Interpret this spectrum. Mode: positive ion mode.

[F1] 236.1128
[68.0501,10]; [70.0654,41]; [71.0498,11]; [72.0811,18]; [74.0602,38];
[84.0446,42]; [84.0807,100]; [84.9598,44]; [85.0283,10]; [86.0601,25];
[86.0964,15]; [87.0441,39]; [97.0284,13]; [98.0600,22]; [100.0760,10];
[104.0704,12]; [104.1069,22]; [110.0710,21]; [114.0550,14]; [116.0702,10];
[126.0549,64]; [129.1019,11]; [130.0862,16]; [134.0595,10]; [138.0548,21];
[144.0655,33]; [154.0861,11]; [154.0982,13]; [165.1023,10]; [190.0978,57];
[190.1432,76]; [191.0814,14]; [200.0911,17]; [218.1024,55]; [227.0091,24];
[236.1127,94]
Composition C9H18NO6+; not identified further. Another ion of the same compound would help confirm this. (p = 0.95). It comes off at 0.3 min.
Peaks:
  68.0501 C4H6N+ (loss of C5H12O6)
  70.0654 C4H8N+ (loss of C5H10O6)
  71.0498 C4H7O+ (loss of C5H11NO5)
  72.0811 C4H10N+ (loss of C5H8O6)
  74.0602 C3H8NO+ (loss of C6H10O5)
  84.0446 C4H6NO+ (loss of C5H12O5)
  84.0807 C5H10N+ (loss of C4H8O6)
  85.0283 C4H5O2+ (loss of C5H13NO4)
  86.0601 C4H8NO+ (loss of C5H10O5)
  86.0964 C5H12N+ (loss of C4H6O6)
  87.0441 C4H7O2+ (loss of C5H11NO4)
  97.0284 C5H5O2+ (loss of C4H13NO4)
  98.0600 C5H8NO+ (loss of C4H10O5)
  100.0760 C5H10NO+ (loss of C4H8O5)
  104.0704 C4H10NO2+ (loss of C5H8O4)
  104.1069 C5H14NO+ (loss of C4H4O5)
  114.0550 C5H8NO2+ (loss of C4H10O4)
  116.0702 C5H10NO2+ (loss of C4H8O4)
  126.0549 C6H8NO2+ (loss of C3H10O4)
  130.0862 C6H12NO2+ (loss of C3H6O4)
  134.0595 C8H8NO+ (loss of CH10O5)
  138.0548 C7H8NO2+ (loss of C2H10O4)
  144.0655 C6H10NO3+ (loss of C3H8O3)
  154.0861 C8H12NO2+ (loss of CH6O4)
  200.0911 C9H14NO4+ (loss of 2 H2O)
  218.1024 C9H16NO5+ (loss of H2O)
  236.1127 C9H18NO6+ (precursor)

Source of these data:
Organism: Mus musculus
Mass spectrometer: Q Exactive
Social defeat: SHC
Treatment: vehicle (borate-buffered saline)
Strain: C57BL/6N
Material: feces
Latitude and longitude as deposited: 40.10 N, 107.25 W
Time: day -1
Method: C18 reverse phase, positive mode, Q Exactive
Setting: normal light:dark cycle
Data set: ONR Primary - Stool
Accession: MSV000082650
